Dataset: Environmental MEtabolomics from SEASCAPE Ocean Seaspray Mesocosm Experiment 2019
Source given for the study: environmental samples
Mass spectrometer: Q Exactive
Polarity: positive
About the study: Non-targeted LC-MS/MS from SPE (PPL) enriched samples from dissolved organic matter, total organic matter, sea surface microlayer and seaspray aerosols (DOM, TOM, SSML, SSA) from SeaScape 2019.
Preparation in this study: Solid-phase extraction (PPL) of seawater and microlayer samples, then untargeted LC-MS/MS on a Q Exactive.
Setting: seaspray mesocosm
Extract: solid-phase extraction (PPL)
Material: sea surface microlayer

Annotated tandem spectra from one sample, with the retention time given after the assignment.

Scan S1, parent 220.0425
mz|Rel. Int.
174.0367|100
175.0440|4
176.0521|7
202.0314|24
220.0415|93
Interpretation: C11H10NO2S+; most likely C11H9NO2S as [M+H]+. No structure assigned. (p = 0.99). Retention 631 s.
Peak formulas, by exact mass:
  174.0367 C10H8NS+ (CH2O2 lost)
  176.0521 C10H10NS+ (CO2 lost)
  202.0314 C11H8NOS+ (H2O lost)
  220.0415 C11H10NO2S+ (precursor)
Structure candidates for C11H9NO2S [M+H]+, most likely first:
  2-(8-quinolinylthio)acetic acid, O=C(O)CSc1cccc2cccnc12 (0.13)
  4-(1,3-benzothiazol-2-yl)but-3-enoic acid, O=C(O)CC=Cc1nc2ccccc2s1 (0.05)
  something else (0.82)

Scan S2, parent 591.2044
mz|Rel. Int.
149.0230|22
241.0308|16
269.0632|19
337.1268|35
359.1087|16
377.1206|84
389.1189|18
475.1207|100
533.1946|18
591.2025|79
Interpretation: C27H36NaO13+; most likely C27H36O13 as [M+Na]+. No structure assigned. (p = 0.92). Retention 875 s.
Peak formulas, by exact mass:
  149.0230 C8H5O3+
  241.0308 C8H10NaO7+
  269.0632 C10H14NaO7+
  337.1268 C17H21O7+
  359.1087 C17H20NaO7+
  377.1206 C17H22NaO8+
  389.1189 C18H22NaO8+
  475.1207 C21H24NaO11+ (C6H12O2 lost)
  591.2025 C27H36NaO13+ (precursor)

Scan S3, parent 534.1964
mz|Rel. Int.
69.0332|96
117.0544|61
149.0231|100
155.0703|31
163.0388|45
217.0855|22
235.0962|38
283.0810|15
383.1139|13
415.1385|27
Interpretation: Ion formula C26H32NO11+; adduct and structure open. (p = 0.96). Retention 1024 s.
Peak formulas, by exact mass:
  69.0332 C4H5O+
  117.0544 C5H9O3+
  149.0231 C8H5O3+
  155.0703 C8H11O3+
  163.0388 C9H7O3+
  217.0855 C13H13O3+
  235.0962 C13H15O4+
  283.0810 C13H15O7+
  383.1139 C24H17NO4+•
  415.1385 C22H23O8+ (C4H9NO3 lost)

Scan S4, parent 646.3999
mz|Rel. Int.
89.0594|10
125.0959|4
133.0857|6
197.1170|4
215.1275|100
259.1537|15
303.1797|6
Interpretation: C29H60NO14+; most likely C29H56O14 as [M+NH4]+. No structure assigned. (p = 0.99). Retention 676 s.
Peak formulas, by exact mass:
  89.0594 C4H9O2+
  125.0959 C8H13O+
  133.0857 C6H13O3+
  197.1170 C11H17O3+
  215.1275 C11H19O4+
  259.1537 C13H23O5+
  303.1797 C15H27O6+
Structure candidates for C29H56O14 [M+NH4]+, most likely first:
  O=C(O)CCCCCCCC(=O)OCCOCCOCCOCCOCCOCCOCCOCCOCCOCCO (in silico) (0.16)
  something else (0.84)

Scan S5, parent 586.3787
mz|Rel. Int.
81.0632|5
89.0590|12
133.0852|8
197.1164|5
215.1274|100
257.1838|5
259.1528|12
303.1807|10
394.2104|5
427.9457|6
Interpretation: C27H56NO12+; most likely C27H52O12 as [M+NH4]+. No structure assigned. (p = 0.92). Retention 654 s.
Peak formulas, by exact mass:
  89.0590 C4H9O2+
  133.0852 C6H13O3+
  197.1164 C11H17O3+
  215.1274 C11H19O4+
  259.1528 C13H23O5+

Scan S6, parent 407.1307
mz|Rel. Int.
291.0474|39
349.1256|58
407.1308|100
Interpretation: C18H24NaO9+; most likely C18H24O9 as [M+Na]+. No structure assigned. Likely class: Benzene and substituted derivatives. (p = 0.96). Retention 629 s.
Peak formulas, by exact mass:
  291.0474 C12H12NaO7+ (C6H12O2 lost)
  349.1256 C16H22NaO7+ (C2H2O2 lost)
  407.1308 C18H24NaO9+ (precursor)

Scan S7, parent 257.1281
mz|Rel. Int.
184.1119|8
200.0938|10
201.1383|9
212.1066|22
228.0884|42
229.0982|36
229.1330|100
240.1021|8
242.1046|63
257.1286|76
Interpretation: Ion formula C15H17N2O2+; adduct and structure open. (p = 1.00). Retention 694 s.
Peak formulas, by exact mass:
  184.1119 C13H14N+ (C2H3NO2 lost)
  200.0938 C12H12N2O+•
  201.1383 C13H17N2+ (C2O2 lost)
  212.1066 C14H14NO+ (CH3NO lost)
  228.0884 C13H12N2O2+•
  229.1330 C14H17N2O+ (CO lost)
  240.1021 C15H14NO2+ (NH3 lost)
  242.1046 C14H14N2O2+•
  257.1286 C15H17N2O2+ (precursor)

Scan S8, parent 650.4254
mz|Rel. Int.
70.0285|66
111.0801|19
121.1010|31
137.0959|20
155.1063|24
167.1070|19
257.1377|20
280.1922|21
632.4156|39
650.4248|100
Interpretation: Best ion formula, uncertain: C36H60NO9+. (p = 0.61). Retention 742 s.
Peak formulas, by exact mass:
  70.0285 C3H4NO+
  111.0801 C7H11O+
  121.1010 C9H13+
  137.0959 C9H13O+
  155.1063 C9H15O2+
  167.1070 C10H15O2+
  257.1377 C13H21O5+
  632.4156 C36H58NO8+ (H2O lost)
  650.4248 C36H60NO9+ (precursor)

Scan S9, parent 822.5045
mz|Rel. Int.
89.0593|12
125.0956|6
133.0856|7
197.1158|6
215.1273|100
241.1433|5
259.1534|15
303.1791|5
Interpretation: C37H76NO18+; most likely C37H72O18 as [M+NH4]+. No structure assigned. (p = 0.95). Retention 714 s.
Peak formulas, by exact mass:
  89.0593 C4H9O2+
  125.0956 C8H13O+
  133.0856 C6H13O3+
  197.1158 C11H17O3+
  215.1273 C11H19O4+
  241.1433 C13H21O4+
  259.1534 C13H23O5+
  303.1791 C15H27O6+
Structure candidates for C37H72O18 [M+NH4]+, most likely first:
  O=C(O)CCCCCCCC(=O)OCCOCCOCCOCCOCCOCCOCCOCCOCCOCCOCCOCCOCCOCCO (in silico) (0.17)
  something else (0.83)

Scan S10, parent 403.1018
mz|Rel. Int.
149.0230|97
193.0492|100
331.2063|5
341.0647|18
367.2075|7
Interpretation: C20H19O9+; most likely C20H18O9 as [M+H]+. No structure assigned. (p = 0.99). Retention 696 s.
Peak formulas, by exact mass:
  149.0230 C8H5O3+
  193.0492 C10H9O4+
  341.0647 C18H13O7+ (C2H6O2 lost)
Structure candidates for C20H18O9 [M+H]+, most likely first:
  O=C(O)c1ccc(C(=O)OCCOC(=O)c2ccc(C(=O)OCCO)cc2)cc1 (0.25)
  O=C(O)c1ccccc1C(=O)OCCOCCOC(=O)c1ccccc1C(=O)O (0.05)
  O=C(O)c1ccccc1C(=O)OCCOC(=O)c1ccccc1C(=O)OCCO (in silico) (0.03)
  something else (0.67)

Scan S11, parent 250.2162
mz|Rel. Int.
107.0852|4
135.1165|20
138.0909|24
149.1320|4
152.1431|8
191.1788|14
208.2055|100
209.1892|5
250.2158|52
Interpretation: Ion formula C16H28NO+; adduct and structure open. (p = 0.99). Retention 928 s.
Peak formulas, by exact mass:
  107.0852 C8H11+ (C8H17NO lost)
  135.1165 C10H15+ (C6H13NO lost)
  138.0909 C8H12NO+ (C8H16 lost)
  149.1320 C11H17+ (C5H11NO lost)
  152.1431 C10H18N+ (C6H10O lost)
  191.1788 C14H23+ (C2H5NO lost)
  208.2055 C14H26N+ (C2H2O lost)
  209.1892 C14H25O+ (C2H3N lost)
  250.2158 C16H28NO+ (precursor)

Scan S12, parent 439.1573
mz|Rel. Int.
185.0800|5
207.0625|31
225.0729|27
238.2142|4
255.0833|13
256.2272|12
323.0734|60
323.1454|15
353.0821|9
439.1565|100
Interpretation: C19H28NaO10+; most likely C19H28O10 as [M+Na]+. No structure assigned. Likely class: Carboxylic acids and derivatives. (p = 0.98). Retention 720 s.
Peak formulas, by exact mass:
  185.0800 C9H13O4+
  207.0625 C9H12NaO4+
  225.0729 C9H14NaO5+
  255.0833 C10H16NaO6+ (C9H12O4 lost)
  323.0734 C13H16NaO8+ (C6H12O2 lost)
  323.1454 C15H24NaO6+ (C4H4O4 lost)
  439.1565 C19H28NaO10+ (precursor)

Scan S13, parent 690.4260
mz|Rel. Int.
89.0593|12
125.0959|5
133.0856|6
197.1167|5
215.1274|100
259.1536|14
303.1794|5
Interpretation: C31H64NO15+; most likely C31H60O15 as [M+NH4]+. No structure assigned. (p = 0.98). Retention 686 s.
Peak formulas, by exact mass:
  89.0593 C4H9O2+
  125.0959 C8H13O+
  133.0856 C6H13O3+
  197.1167 C11H17O3+
  215.1274 C11H19O4+
  259.1536 C13H23O5+
  303.1794 C15H27O6+
Structure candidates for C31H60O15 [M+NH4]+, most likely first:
  O=C(O)CCCCCCCC(=O)OCCOCCOCCOCCOCCOCCOCCOCCOCCOCCOCCO (in silico) (0.20)
  something else (0.80)

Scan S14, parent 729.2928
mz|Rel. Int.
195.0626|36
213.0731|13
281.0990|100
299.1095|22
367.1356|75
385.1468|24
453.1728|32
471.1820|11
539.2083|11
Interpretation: C32H50NaO17+; most likely C32H50O17 as [M+Na]+. No structure assigned. (p = 0.99). Retention 954 s.
Peak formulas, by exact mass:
  195.0626 C8H12NaO4+
  213.0731 C8H14NaO5+
  281.0990 C12H18NaO6+
  299.1095 C12H20NaO7+
  367.1356 C16H24NaO8+
  385.1468 C16H26NaO9+
  453.1728 C20H30NaO10+
  471.1820 C20H32NaO11+
  539.2083 C24H36NaO12+ (C8H14O5 lost)
Structure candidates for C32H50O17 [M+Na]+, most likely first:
  CC(O)CC(=O)OC(C)CC(=O)OC(C)CC(=O)OC(C)CC(=O)OC(C)CC(=O)OC(C)CC(=O)OC(C)CC(=O)OC(C)CC(=O)O (in silico) (0.23)
  something else (0.77)

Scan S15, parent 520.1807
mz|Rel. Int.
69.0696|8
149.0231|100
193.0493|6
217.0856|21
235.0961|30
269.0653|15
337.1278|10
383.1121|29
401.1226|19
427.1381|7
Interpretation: C25H30NO11+; most likely C25H26O11 as [M+NH4]+. No structure assigned. (p = 0.99). Retention 903 s.
Peak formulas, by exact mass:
  69.0696 C5H9+
  149.0231 C8H5O3+
  193.0493 C10H9O4+
  217.0856 C13H13O3+
  235.0961 C13H15O4+
  269.0653 C12H13O7+
  337.1278 C17H21O7+ (C8H9NO4 lost)
  383.1121 C21H19O7+ (C4H11NO4 lost)
  401.1226 C21H21O8+ (C4H9NO3 lost)
  427.1381 C23H23O8+ (C2H7NO3 lost)

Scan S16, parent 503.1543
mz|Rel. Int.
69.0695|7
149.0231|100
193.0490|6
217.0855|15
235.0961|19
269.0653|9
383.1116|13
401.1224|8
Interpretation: Ion formula C25H27O11+; adduct and structure open. (p = 0.96). Retention 902 s.
Peak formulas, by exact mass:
  69.0695 C5H9+
  149.0231 C8H5O3+
  193.0490 C10H9O4+
  217.0855 C13H13O3+
  235.0961 C13H15O4+
  269.0653 C12H13O7+
  383.1116 C21H19O7+ (C4H8O4 lost)
  401.1224 C21H21O8+ (C4H6O3 lost)

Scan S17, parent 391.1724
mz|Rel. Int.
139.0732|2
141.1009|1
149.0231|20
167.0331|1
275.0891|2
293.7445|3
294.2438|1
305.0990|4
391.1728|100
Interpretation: C19H28NaO7+; most likely C19H28O7 as [M+Na]+. No structure assigned. Likely class: Benzene and substituted derivatives. (p = 0.95). Retention 794 s.
Peak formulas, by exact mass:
  139.0732 C6H12NaO2+
  149.0231 C8H5O3+
  167.0331 C8H7O4+
  275.0891 C13H16NaO5+ (C6H12O2 lost)
  305.0990 C14H18NaO6+ (C5H10O lost)
  391.1728 C19H28NaO7+ (precursor)

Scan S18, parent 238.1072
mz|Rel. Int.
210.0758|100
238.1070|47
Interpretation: Ion formula C12H16NO4+; adduct and structure open. (p = 1.00). Retention 718 s.
Peak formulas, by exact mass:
  210.0758 C10H12NO4+ (C2H4 lost)
  238.1070 C12H16NO4+ (precursor)
Structure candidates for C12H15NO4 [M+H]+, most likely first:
  5-O-ethyl 3-O-methyl 2,6-dimethylpyridine-3,5-dicarboxylate, CCOC(=O)c1cc(C(=O)OC)c(C)nc1C (0.21)
  something else (0.79)

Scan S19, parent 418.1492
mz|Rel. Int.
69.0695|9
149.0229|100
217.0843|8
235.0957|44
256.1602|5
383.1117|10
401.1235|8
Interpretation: C21H24NO8+; most likely C21H20O8 as [M+NH4]+. No structure assigned. (p = 0.98). Retention 884 s.
Peak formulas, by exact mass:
  69.0695 C5H9+
  149.0229 C8H5O3+
  235.0957 C13H15O4+ (C8H9NO4 lost)
  383.1117 C21H19O7+ (H2O + NH3 lost)
Structure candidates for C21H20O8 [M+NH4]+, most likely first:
  CC(C)(COC(=O)c1ccc(C(=O)O)cc1)COC(=O)c1ccc(C(=O)O)cc1 (0.17)
  CC(C)(COC(=O)c1ccccc1C(=O)O)COC(=O)c1ccccc1C(=O)O (0.07)
  CC(C)(COC(=O)c1cccc(C(=O)O)c1)COC(=O)c1cccc(C(=O)O)c1 (0.07)
  4-[5-(4-carboxybenzoyl)oxypentoxycarbonyl]benzoic acid, O=C(O)c1ccc(C(=O)OCCCCCOC(=O)c2ccc(C(=O)O)cc2)cc1 (0.04)
  something else (0.65)

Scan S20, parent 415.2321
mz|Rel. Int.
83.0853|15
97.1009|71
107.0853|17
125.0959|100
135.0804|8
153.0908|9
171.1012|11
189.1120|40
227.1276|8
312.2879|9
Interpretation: Ion formula C21H35O8+; adduct and structure open. (p = 0.94). Retention 775 s.
Peak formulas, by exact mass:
  83.0853 C6H11+
  97.1009 C7H13+
  107.0853 C8H11+
  125.0959 C8H13O+
  135.0804 C9H11O+
  153.0908 C9H13O2+
  171.1012 C9H15O3+
  189.1120 C9H17O4+
  227.1276 C12H19O4+ (C9H16O4 lost)

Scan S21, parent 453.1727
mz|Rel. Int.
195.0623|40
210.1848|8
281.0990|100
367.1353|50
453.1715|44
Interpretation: C20H30NaO10+; most likely C20H30O10 as [M+Na]+. No structure assigned. Likely class: Carboxylic acids and derivatives. (p = 0.97). Retention 970 s.
Peak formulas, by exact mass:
  195.0623 C8H12NaO4+
  281.0990 C12H18NaO6+ (C8H12O4 lost)
  367.1353 C16H24NaO8+ (C4H6O2 lost)
  453.1715 C20H30NaO10+ (precursor)
Structure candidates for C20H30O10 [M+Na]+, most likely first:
  CC1CC(=O)OC(C)CC(=O)OC(C)CC(=O)OC(C)CC(=O)OC(C)CC(=O)O1 (0.51)
  CCC1OC(=O)C(CC)OC(=O)C(CC)OC(=O)C(CC)OC(=O)C(CC)OC1=O (0.04)
  something else (0.45)

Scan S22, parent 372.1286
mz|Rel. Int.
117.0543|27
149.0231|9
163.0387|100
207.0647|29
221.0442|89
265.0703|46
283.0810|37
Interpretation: C16H22NO9+; most likely C16H18O9 as [M+NH4]+. No structure assigned. (p = 0.99). Retention 768 s.
Peak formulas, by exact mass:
  117.0543 C5H9O3+
  149.0231 C8H5O3+
  163.0387 C9H7O3+
  207.0647 C11H11O4+ (C5H11NO5 lost)
  221.0442 C11H9O5+ (C5H13NO4 lost)
  265.0703 C13H13O6+ (C3H9NO3 lost)
  283.0810 C13H15O7+ (C3H7NO2 lost)

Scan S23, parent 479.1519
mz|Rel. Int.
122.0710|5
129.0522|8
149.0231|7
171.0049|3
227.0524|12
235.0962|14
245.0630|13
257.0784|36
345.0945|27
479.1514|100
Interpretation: C21H28NaO11+; most likely C21H28O11 as [M+Na]+. No structure assigned. (p = 0.95). Retention 656 s.
Peak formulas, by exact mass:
  129.0522 C4H10NaO3+
  149.0231 C8H5O3+
  227.0524 C8H12NaO6+
  235.0962 C13H15O4+
  245.0630 C8H14NaO7+
  257.0784 C13H14NaO4+
  345.0945 C16H18NaO7+ (C5H10O4 lost)
  479.1514 C21H28NaO11+ (precursor)

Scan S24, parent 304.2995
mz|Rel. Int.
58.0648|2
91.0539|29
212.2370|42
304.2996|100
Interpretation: Ion formula C21H38N+; adduct and structure open. (p = 1.00). Retention 934 s.
Peak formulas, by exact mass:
  58.0648 C3H8N+
  91.0539 C7H7+
  212.2370 C14H30N+ (C7H8 lost)
  304.2996 C21H38N+ (precursor)

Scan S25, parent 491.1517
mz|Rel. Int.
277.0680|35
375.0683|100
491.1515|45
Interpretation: C22H28NaO11+; most likely C22H28O11 as [M+Na]+. No structure assigned. (p = 0.97). Retention 691 s.
Peak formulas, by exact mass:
  277.0680 C12H14NaO6+
  375.0683 C16H16NaO9+ (C6H12O2 lost)
  491.1515 C22H28NaO11+ (precursor)

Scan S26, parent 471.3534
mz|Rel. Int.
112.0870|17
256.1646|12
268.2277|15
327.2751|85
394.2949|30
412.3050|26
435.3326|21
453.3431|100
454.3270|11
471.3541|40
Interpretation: C24H47N4O5+; most likely C24H46N4O5 as [M+H]+. No structure assigned. (p = 0.91). Retention 637 s.
Peak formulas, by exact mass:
  112.0870 C5H10N3+
  256.1646 C12H22N3O3+
  327.2751 C17H35N4O2+ (C7H12O3 lost)
  394.2949 C23H40NO4+ (CH7N3O lost)
  412.3050 C23H42NO5+ (CH5N3 lost)
  435.3326 C24H43N4O3+ (2 H2O lost)
  453.3431 C24H45N4O4+ (H2O lost)
  454.3270 C24H44N3O5+ (NH3 lost)
  471.3541 C24H47N4O5+ (precursor)

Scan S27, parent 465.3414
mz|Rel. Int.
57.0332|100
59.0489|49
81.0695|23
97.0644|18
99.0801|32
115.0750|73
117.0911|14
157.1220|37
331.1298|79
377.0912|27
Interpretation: Ion formula C24H49O8+; adduct and structure open. Likely class: Organooxygen compounds. (p = 0.96). Retention 994 s.
Peak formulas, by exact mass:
  57.0332 C3H5O+
  59.0489 C3H7O+
  81.0695 C6H9+
  97.0644 C6H9O+
  99.0801 C6H11O+
  115.0750 C6H11O2+
  117.0911 C6H13O2+
  157.1220 C9H17O2+
Structure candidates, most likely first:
  C=CCOCC(C)OCC(C)OCC(C)OCC(C)OCC(C)OCC(C)OCC(C)O as [M+H]+ (in silico) (0.13)
  PPG (8), CC(O)COC(C)COC(C)COC(C)COC(C)COC(C)COC(C)COC(C)CO as [M+H-H2O]+ (0.11)
  C=CCOC(C)COC(C)COC(C)COC(C)COC(C)COC(C)COC(C)CO as [M+H]+ (in silico) (0.03)
  something else (0.73)

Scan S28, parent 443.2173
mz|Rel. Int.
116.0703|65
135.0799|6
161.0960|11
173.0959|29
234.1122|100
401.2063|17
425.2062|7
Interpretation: Ion formula C24H31N2O6+; adduct and structure open. Likely class: Benzene and substituted derivatives. (p = 0.99). Retention 716 s.
Peak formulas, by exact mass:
  116.0703 C5H10NO2+
  135.0799 C9H11O+
  161.0960 C11H13O+
  173.0959 C12H13O+
  234.1122 C13H16NO3+
  401.2063 C22H29N2O5+ (C2H2O lost)
  425.2062 C24H29N2O5+ (H2O lost)

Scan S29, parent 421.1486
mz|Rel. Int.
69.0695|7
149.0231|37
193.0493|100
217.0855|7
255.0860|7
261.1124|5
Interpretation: Best ion formula, uncertain: C21H25O9+. (p = 0.67). Retention 726 s.
Peak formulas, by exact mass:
  69.0695 C5H9+
  149.0231 C8H5O3+
  193.0493 C10H9O4+
  217.0855 C13H13O3+
  255.0860 C12H15O6+ (C9H10O3 lost)
  261.1124 C15H17O4+ (C6H8O5 lost)

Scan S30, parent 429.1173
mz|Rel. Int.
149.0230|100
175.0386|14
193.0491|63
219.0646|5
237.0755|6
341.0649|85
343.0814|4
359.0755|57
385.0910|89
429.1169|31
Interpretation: Ion formula C22H21O9+; adduct and structure open. (p = 0.99). Retention 699 s.
Peak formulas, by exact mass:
  149.0230 C8H5O3+
  175.0386 C10H7O3+
  193.0491 C10H9O4+
  219.0646 C12H11O4+
  237.0755 C12H13O5+ (C10H8O4 lost)
  341.0649 C18H13O7+ (C4H8O2 lost)
  343.0814 C18H15O7+ (C4H6O2 lost)
  359.0755 C18H15O8+ (C4H6O lost)
  385.0910 C20H17O8+ (C2H4O lost)
  429.1169 C22H21O9+ (precursor)

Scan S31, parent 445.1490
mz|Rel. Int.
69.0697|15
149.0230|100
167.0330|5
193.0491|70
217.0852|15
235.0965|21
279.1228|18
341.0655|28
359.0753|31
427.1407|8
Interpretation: C23H25O9+; most likely C23H24O9 as [M+H]+. No structure assigned. (p = 0.87). Retention 889 s.
Peak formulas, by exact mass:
  69.0697 C5H9+
  149.0230 C8H5O3+
  167.0330 C8H7O4+
  193.0491 C10H9O4+
  217.0852 C13H13O3+
  235.0965 C13H15O4+
  279.1228 C15H19O5+ (C8H6O4 lost)
  341.0655 C18H13O7+ (C5H12O2 lost)
  359.0753 C18H15O8+ (C5H10O lost)

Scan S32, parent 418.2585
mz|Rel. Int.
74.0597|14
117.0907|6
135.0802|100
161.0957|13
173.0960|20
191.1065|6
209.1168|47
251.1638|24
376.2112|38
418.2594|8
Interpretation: C24H36NO5+; most likely C24H35NO5 as [M+H]+. No structure assigned. Likely class: Benzene and substituted derivatives. (p = 0.99). Retention 636 s.
Peak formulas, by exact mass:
  74.0597 C3H8NO+
  117.0907 C6H13O2+
  135.0802 C9H11O+
  161.0957 C11H13O+
  173.0960 C12H13O+
  191.1065 C12H15O2+
  209.1168 C12H17O3+
  251.1638 C15H23O3+ (C9H13NO2 lost)
  376.2112 C21H30NO5+ (C3H6 lost)
  418.2594 C24H36NO5+ (precursor)
Structure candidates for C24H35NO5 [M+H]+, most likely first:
  CC(C)OCC(O)COc1ccc(C(C)(C)c2ccc(OCC(O)CN)cc2)cc1 (in silico) (0.14)
  something else (0.86)

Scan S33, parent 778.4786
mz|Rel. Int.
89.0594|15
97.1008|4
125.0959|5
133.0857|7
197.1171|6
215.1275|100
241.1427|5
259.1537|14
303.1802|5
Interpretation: C35H72NO17+; most likely C35H68O17 as [M+NH4]+. No structure assigned. (p = 0.99). Retention 705 s.
Peak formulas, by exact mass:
  89.0594 C4H9O2+
  97.1008 C7H13+
  125.0959 C8H13O+
  133.0857 C6H13O3+
  197.1171 C11H17O3+
  215.1275 C11H19O4+
  241.1427 C13H21O4+
  259.1537 C13H23O5+
  303.1802 C15H27O6+
Structure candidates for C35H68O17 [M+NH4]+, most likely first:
  O=C(O)CCCCCCCC(=O)OCCOCCOCCOCCOCCOCCOCCOCCOCCOCCOCCOCCOCCO (in silico) (0.22)
  something else (0.78)

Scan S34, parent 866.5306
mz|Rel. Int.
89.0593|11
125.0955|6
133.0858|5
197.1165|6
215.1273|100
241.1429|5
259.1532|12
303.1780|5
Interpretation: C39H80NO19+; most likely C39H76O19 as [M+NH4]+. No structure assigned. (p = 0.95). Retention 722 s.
Peak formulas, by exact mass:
  89.0593 C4H9O2+
  125.0955 C8H13O+
  133.0858 C6H13O3+
  197.1165 C11H17O3+
  215.1273 C11H19O4+
  241.1429 C13H21O4+
  259.1532 C13H23O5+
Structure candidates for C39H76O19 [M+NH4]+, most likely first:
  O=C(O)CCCCCCCC(=O)OCCOCCOCCOCCOCCOCCOCCOCCOCCOCCOCCOCCOCCOCCOCCO (in silico) (0.20)
  something else (0.80)

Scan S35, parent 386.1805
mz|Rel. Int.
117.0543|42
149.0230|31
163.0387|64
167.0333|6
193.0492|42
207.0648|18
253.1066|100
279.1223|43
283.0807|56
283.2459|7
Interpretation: C18H28NO8+; most likely C18H24O8 as [M+NH4]+. No structure assigned. Likely class: Benzene and substituted derivatives. (p = 0.97). Retention 796 s.
Peak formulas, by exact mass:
  117.0543 C5H9O3+
  149.0230 C8H5O3+
  163.0387 C9H7O3+
  167.0333 C8H7O4+
  193.0492 C10H9O4+ (C8H19NO4 lost)
  207.0648 C11H11O4+ (C7H17NO4 lost)
  253.1066 C13H17O5+ (C5H11NO3 lost)
  279.1223 C15H19O5+ (C3H9NO3 lost)
  283.0807 C13H15O7+ (C5H13NO lost)

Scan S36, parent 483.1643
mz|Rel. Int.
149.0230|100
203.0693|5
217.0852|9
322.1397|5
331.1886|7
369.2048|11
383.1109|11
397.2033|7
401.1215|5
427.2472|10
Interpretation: Ion formula C26H27O9+; adduct and structure open. Another ion of the same compound would help confirm this. (p = 0.92). Retention 1028 s.
Peak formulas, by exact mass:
  149.0230 C8H5O3+
  203.0693 C12H11O3+
  217.0852 C13H13O3+
  383.1109 C21H19O7+ (C5H8O2 lost)
  401.1215 C21H21O8+ (C5H6O lost)
